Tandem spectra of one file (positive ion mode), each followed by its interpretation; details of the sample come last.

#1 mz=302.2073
75.0550:31[C2H7N2O+] 84.0799:63[C5H10N+] 86.0963:773[C5H12N+] 87.1000:72 120.0804:65[C8H10N+] 129.1039:38 132.1010:140 143.1179:999[C7H15N2O+] 144.1222:74 171.1131:276[C8H15N2O2+] 172.1156:36 189.1233:48[C8H17N2O3+] 283.1082:51
Result: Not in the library, but it fragments like Gly-Ile (CCC(C)C(NC(=O)CN)C(=O)O) offset by +113.0841 = +C6H11NO. Ion C14H28N3O4+, neutral C14H27N3O4. The formula is firmer than the structure. Observed at 154 s.

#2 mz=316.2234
84.0812:129[C5H10N+] 86.0960:999[C5H12N+] 120.0803:241[C8H10N+] 129.1031:107[C6H13N2O+] 132.1021:164[C6H14NO2+] 144.0801:338[C10H10N+] 156.0806:101[C11H10N+] 157.1338:963[C8H17N2O+] 158.1367:97 185.1289:510[C9H17N2O2+] 188.0717:78 203.1409:133[C12H17N3+•] 205.0970:162 245.1842:98
Result: C15H30N3O4+; most likely C15H29N3O4 as [M+H]+. No structure assigned. (p = 0.98). Observed at 155 s.

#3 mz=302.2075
86.0961:890[C5H12N+] 110.0703:47 120.0801:129[C8H10N+] 130.0655:53[C9H8N+] 132.1015:251[C6H14NO2+] 142.1245:95 143.1181:999[C7H15N2O+] 144.1226:36 166.0863:56[C9H12NO2+] 171.1132:403[C8H15N2O2+] 172.1176:49 189.1224:72 199.1820:45[C11H23N2O+] 284.1140:42
Result: C14H28N3O4+; most likely C14H27N3O4 as [M+H]+. No structure assigned. (p = 0.95). Observed at 155 s.
Possible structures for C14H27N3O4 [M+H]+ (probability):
Gly-Ile-Ile, CCC(C)C(NC(=O)C(NC(=O)CN)C(C)CC)C(=O)O (0.17)
Gly-Leu-Ile, CCC(C)C(NC(=O)C(CC(C)C)NC(=O)CN)C(=O)O (0.05)
Gly-Ile-Leu, CCC(C)C(NC(=O)CN)C(=O)NC(CC(C)C)C(=O)O (0.04)
none of these (0.74)

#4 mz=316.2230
84.0803:53[C5H10N+] 86.0962:946[C5H12N+] 87.0990:49 120.0811:153[C8H10N+] 132.1018:119[C6H14NO2+] 142.1255:52 144.0796:75 157.1337:999[C8H17N2O+] 158.1367:73 185.1290:492[C9H17N2O2+] 186.1310:64 203.1394:82[C9H19N2O3+] 245.1856:85[C12H25N2O3+ (loss of C3H5NO)] 314.2788:95
Result: C15H30N3O4+; most likely C15H29N3O4 as [M+H]+. No structure assigned. (p = 0.96). Observed at 156 s.
Possible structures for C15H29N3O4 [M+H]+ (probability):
Ala-Ile-Ile, CCC(C)C(NC(=O)C(NC(=O)C(C)N)C(C)CC)C(=O)O (0.08)
Ala-Ile-Leu, CCC(C)C(NC(=O)C(C)N)C(=O)NC(CC(C)C)C(=O)O (0.06)
Ala-Leu-Ile, CCC(C)C(NC(=O)C(CC(C)C)NC(=O)C(C)N)C(=O)O (0.05)
Ala-Leu-Leu, CC(C)CC(NC(=O)C(CC(C)C)NC(=O)C(C)N)C(=O)O (0.03)
none of these (0.78)

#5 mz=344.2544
86.0959:912[C5H12N+] 87.1002:59 132.1022:40 183.1498:95[C10H19N2O+] 185.1650:999[C10H21N2O+] 186.1678:120 199.1819:70[C11H23N2O+] 211.1448:83[C11H19N2O2+] 213.1599:535[C11H21N2O2+] 214.1629:96 229.1563:108[C11H21N2O3+] 231.1693:177 245.1861:80[C12H25N2O3+ (loss of C5H9NO)] 342.2384:49
Result: C17H34N3O4+; most likely C17H33N3O4 as [M+H]+. No structure assigned. (p = 0.98). Observed at 158 s.

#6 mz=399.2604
86.0963:117[C5H12N+] 127.0862:49[C6H11N2O+] 143.1181:109[C7H15N2O+] 155.0811:40[C7H11N2O2+] 229.1549:999[C11H21N2O3+] 230.1570:95 268.1673:32
Result: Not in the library, but it fragments like diprotin A (CCC(C)C(N)C(=O)N1CCCC1C(=O)NC(C(=O)O)C(C)CC) offset by +57.0215 = +C2H3NO. Ion C19H35N4O5+, neutral C19H34N4O5. The scaffold is a hypothesis. Observed at 159 s.

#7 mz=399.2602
86.0959:164[C5H12N+] 143.1184:109[C7H15N2O+] 171.1133:32 229.1551:999[C11H21N2O3+] 230.1589:109
Result: C19H35N4O5+; most likely C19H34N4O5 as [M+H]+. No structure assigned. Class: Polypeptides. (p = 1.00). Observed at 160 s.

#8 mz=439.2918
86.0959:587[C5H12N+] 98.0599:157[C5H8NO+] 120.0802:285[C8H10N+] 126.0551:136[C6H8NO2+] 128.1073:165[C7H14NO+] 183.1491:605[C10H19N2O+] 201.1231:91[C9H17N2O3+] 211.1442:896[C11H19N2O2+] 212.1465:106 229.1557:841[C11H21N2O3+] 321.1811:142[C17H25N2O4+] 326.2077:999[C16H28N3O4+] 327.2108:120 439.2929:708[C22H39N4O5+ precursor]
Result: C22H39N4O5+; most likely C22H38N4O5 as [M+H]+. No structure assigned. Class: Polypeptides. (p = 0.94). Observed at 160 s.
Possible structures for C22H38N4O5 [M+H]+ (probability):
CC(C)CC(N)C(=O)N1CCCC1C(=O)N1CCCC1C(=O)NC(CC(C)C)C(=O)O (0.09)
CCC(C)C(N)C(=O)N1CCCC1C(=O)N1CCCC1C(=O)NC(CC(C)C)C(=O)O (in silico) (0.07)
CCC(C)C(NC(=O)C1CCCN1C(=O)C1CCCN1C(=O)C(N)CC(C)C)C(=O)O (in silico) (0.04)
CCC(C)C(N)C(=O)N1CCCC1C(=O)N1CCCC1C(=O)NC(C(=O)O)C(C)CC (in silico) (0.04)
none of these (0.76)

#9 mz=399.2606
84.0802:62[C5H10N+] 86.0958:353[C5H12N+] 112.0866:55[C5H10N3+] 120.0807:661[C8H10N+] 129.1004:79 143.1181:148[C7H15N2O+] 144.0814:75[C10H10N+] 159.0920:68[C10H11N2+] 166.0877:90 207.1131:459[C11H15N2O2+] 229.1560:999[C11H21N2O3+] 230.1569:120 235.1081:105 270.1812:73[C13H24N3O3+]
Result: C19H35N4O5+; most likely C19H34N4O5 as [M+H]+. No structure assigned. (p = 0.95). Observed at 161 s.

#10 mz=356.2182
84.0439:116[C4H6NO+] 86.0961:875[C5H12N+] 87.0993:35 132.1016:999[C6H14NO2+] 133.1054:87 197.1288:537[C10H17N2O2+] 198.1324:64 225.1230:134[C11H17N2O3+] 245.1863:48[C12H25N2O3+]
Result: The ion is C17H30N3O5+. (p = 1.00). Observed at 169 s.

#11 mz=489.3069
86.0959:999[C5H12N+] 120.0818:322[C8H10N+] 130.0649:156[C9H8N+] 132.0811:130[C9H10N+] 159.0901:130 166.0866:125[C9H12NO2+] 183.1497:576[C10H19N2O+] 211.1442:622[C11H19N2O2+] 229.1527:138 263.1366:157[C9H19N4O5+] 279.1723:253[C15H23N2O3+] 324.2273:222[C17H30N3O3+] 376.2229:379[C20H30N3O4+] 489.3081:763[C26H41N4O5+ precursor]
Result: C26H41N4O5+; most likely C26H40N4O5 as [M+H]+. No structure assigned. Class: Polypeptides. (p = 0.92). Observed at 171 s.

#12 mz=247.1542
83.0490:129[C5H7O+] 83.0849:676[C6H11+] 84.0498:67 101.0585:305 101.0954:223[C6H13O+] 111.0444:380[C6H7O2+] 119.1089:58 129.0544:999[C6H9O3+] 130.0569:67 141.0924:56 147.0661:141[C6H11O4+] 211.1327:295[C12H19O3+ (loss of 2 H2O)] 212.1376:41 229.1442:166[C12H21O4+ (loss of H2O)]
Result: The ion is C12H23O5+. (p = 1.00). Observed at 173 s.

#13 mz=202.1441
86.0961:936[C5H12N+] 87.0999:44 132.1016:999[C6H14NO2+ (loss of C4H6O)] 133.1054:57 156.1381:299[C9H18NO+ (loss of CH2O2)] 202.1436:86[C10H20NO3+ precursor]
Result: C10H20NO3+; most likely C10H19NO3 as [M+H]+. No structure assigned. (p = 0.98). Observed at 174 s.

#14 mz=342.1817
130.0663:129[C9H8N+] 156.0813:265[C11H10N+] 166.0879:90 168.0793:136[C9H12O3+•] 169.0762:424[C11H9N2+] 182.0833:178[C12H10N2+•] 183.0586:182 188.0727:233 215.0808:419[C12H11N2O2+] 217.0979:104[C12H13N2O2+] 229.0977:247[C13H13N2O2+] 314.1880:999[C18H24N3O2+ (loss of CO)] 315.1874:174 325.1217:223
Result: C19H24N3O3+; most likely C19H23N3O3 as [M+H]+. No structure assigned. (p = 0.96). Observed at 174 s.

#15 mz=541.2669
84.0790:114 86.0954:305 120.0802:999[C8H10N+] 136.0775:124 235.1085:195[C12H15N2O3+] 236.1153:78 263.1042:248[C13H15N2O4+] 279.1706:350[C15H23N2O3+] 280.1739:81 295.1044:66[C12H15N4O5+] 312.1333:125[C17H18N3O3+] 365.1593:66 498.4936:183 507.5048:78
Result: C28H37N4O7+; most likely C28H36N4O7 as [M+H]+. No structure assigned. Class: Polypeptides. (p = 0.94). Observed at 176 s.

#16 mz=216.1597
85.0620:120 86.0965:399[C5H12N+] 97.0632:50 99.0445:65[C5H7O2+] 118.0867:43[C5H12NO2+ (loss of C6H10O)] 123.0803:63[C8H11O+ (loss of C3H11NO2)] 132.1014:999[C6H14NO2+ (loss of C5H8O)] 133.1014:42[C10H13+ (loss of CH9NO3)] 170.1550:108[C10H20NO+ (loss of CH2O2)] 171.1556:56 185.1017:39 198.1530:42 214.2548:39 216.1583:104[C11H22NO3+ precursor]
Result: C11H22NO3+; most likely C11H21NO3 as [M+H]+. No structure assigned. (p = 0.93). Observed at 184 s.
Possible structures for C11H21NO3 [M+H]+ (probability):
4-methyl-2-(3-methylbutanoylamino)pentanoic acid, CC(C)CC(=O)NC(CC(C)C)C(=O)O (in silico) (0.05)
4-methyl-2-(2-methylbutanoylamino)pentanoic acid, CCC(C)C(=O)NC(CC(C)C)C(=O)O (0.05)
none of these (0.90)

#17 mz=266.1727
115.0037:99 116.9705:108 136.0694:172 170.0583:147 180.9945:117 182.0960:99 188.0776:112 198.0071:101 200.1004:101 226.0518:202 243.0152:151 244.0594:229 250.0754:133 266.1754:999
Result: No confident match or formula. Observed at 193 s.

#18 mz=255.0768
127.0555:58 128.0538:60 154.0650:425[C11H8N+] 155.0639:108 179.0583:68 181.0761:959[C12H9N2+ (loss of C2H2O3)] 182.0791:217 209.0720:668[C13H9N2O+ (loss of CH2O2)] 210.0774:65 227.0818:662[C13H11N2O2+ (loss of CO)] 228.0852:108 237.0660:553[C14H9N2O2+ (loss of H2O)] 238.0696:55 255.0768:999[C14H11N2O3+ precursor]
Result: C14H11N2O3+; most likely C14H10N2O3 as [M+H]+. No structure assigned. (p = 0.96). Observed at 195 s.
Possible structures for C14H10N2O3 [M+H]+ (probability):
9H-Pyrido(3,4-b)indole-3-carboxylic acid, 1-acetyl-, CC(=O)c1nc(C(=O)O)cc2c1[nH]c1ccccc12 (0.15)
O=C(O)c1cc2c([nH]c3ccccc32)c(C=CO)n1 (in silico) (0.10)
none of these (0.75)

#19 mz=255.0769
127.0550:34[C10H7+] 128.0500:42[C9H6N+] 154.0650:118[C11H8N+] 155.0649:27 181.0754:496[C12H9N2+ (loss of C2H2O3)] 182.0614:73[C12H8NO+ (loss of C2H3NO2)] 182.0797:98 209.0715:483[C13H9N2O+ (loss of CH2O2)] 210.0688:29 227.0826:539[C13H11N2O2+ (loss of CO)] 228.0844:77 237.0660:532[C14H9N2O2+ (loss of H2O)] 238.0686:109 255.0769:999[C14H11N2O3+ precursor]
Result: C14H11N2O3+; most likely C14H10N2O3 as [M+H]+. No structure assigned. (p = 0.95). Observed at 196 s.
Possible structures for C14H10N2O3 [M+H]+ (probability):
9H-Pyrido(3,4-b)indole-3-carboxylic acid, 1-acetyl-, CC(=O)c1nc(C(=O)O)cc2c1[nH]c1ccccc12 (0.15)
O=C(O)c1cc2c([nH]c3ccccc32)c(C=CO)n1 (in silico) (0.10)
none of these (0.75)

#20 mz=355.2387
86.0614:222 98.0605:537[C5H8NO+] 112.0775:448 119.0829:114 124.0749:999[C7H10NO+] 128.0610:258 129.0695:288[C10H9+] 131.0850:220[C10H11+] 159.1180:277[C12H15+] 185.1329:741[C14H17+] 209.1263:469 270.1870:377[C18H24NO+ (loss of C4H7NO)] 324.2290:108 355.2402:309[C22H31N2O2+ precursor]
Result: The ion is C22H31N2O2+. (p = 0.94). Observed at 220 s.

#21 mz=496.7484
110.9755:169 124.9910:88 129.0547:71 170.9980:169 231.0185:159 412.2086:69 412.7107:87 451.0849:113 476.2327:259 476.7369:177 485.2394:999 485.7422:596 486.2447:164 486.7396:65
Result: Not annotated. Observed at 225 s.

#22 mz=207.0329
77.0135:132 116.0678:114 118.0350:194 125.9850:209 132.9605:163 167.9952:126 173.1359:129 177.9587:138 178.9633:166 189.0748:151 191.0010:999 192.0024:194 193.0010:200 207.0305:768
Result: Unassigned. Observed at 231 s.

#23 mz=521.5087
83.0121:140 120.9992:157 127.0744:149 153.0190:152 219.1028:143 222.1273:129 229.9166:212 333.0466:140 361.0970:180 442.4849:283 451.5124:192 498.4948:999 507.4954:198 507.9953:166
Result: Unknown. Observed at 264 s.

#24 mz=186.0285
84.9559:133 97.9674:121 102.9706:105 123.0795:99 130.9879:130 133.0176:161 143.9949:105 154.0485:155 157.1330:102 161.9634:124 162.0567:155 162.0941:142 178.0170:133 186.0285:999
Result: No annotation. Observed at 275 s.

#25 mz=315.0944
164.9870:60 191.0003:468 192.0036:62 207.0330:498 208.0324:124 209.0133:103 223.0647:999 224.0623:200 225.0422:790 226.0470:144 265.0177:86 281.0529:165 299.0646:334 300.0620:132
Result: Not annotated. Observed at 305 s.

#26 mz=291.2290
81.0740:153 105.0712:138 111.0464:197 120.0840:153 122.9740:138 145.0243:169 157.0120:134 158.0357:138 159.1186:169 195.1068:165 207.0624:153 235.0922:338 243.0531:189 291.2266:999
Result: No annotation. Observed at 317 s.

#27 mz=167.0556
81.0669:64 84.9581:393 107.0473:56 115.0021:165[C4H3O4+ (loss of CH8O2)] 124.0883:64 127.0368:58 133.0128:370[C4H5O5+ (loss of CH6O)] 135.0085:44 143.9962:52 149.0438:999[C5H9O5+ (loss of H2O)] 150.0442:229 151.0240:243[C4H7O6+ (loss of CH4)] 153.8698:62 167.0566:743[C5H11O6+ precursor]
Result: The ion is C5H11O6+. Another ion of the same compound would help confirm this. (p = 0.90). Observed at 325 s.

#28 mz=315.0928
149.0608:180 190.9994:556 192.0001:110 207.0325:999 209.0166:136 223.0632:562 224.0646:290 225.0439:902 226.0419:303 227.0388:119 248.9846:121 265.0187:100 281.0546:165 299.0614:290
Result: No confident match or formula. Observed at 342 s.

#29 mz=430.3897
97.0616:36 109.1008:31 209.0872:28 311.2958:846[C20H39O2+] 312.2996:253 313.3011:46 355.0727:34 428.2068:34 430.3916:999[C25H52NO4+ precursor]
Result: The ion is C25H52NO4+. (p = 0.98). Observed at 354 s.

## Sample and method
Organism or sample type: Eggerthella lenta
Acquired on: maXis
Preparation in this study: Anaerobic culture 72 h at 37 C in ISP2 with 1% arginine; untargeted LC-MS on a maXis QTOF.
Method: maXis
Strain: DSM15644
Time: 72 h
Setting: anaerobic, 37 C
Medium: ISP2 with 1% arginine
Dataset: UCSF E lenta cultures of 30 isolates
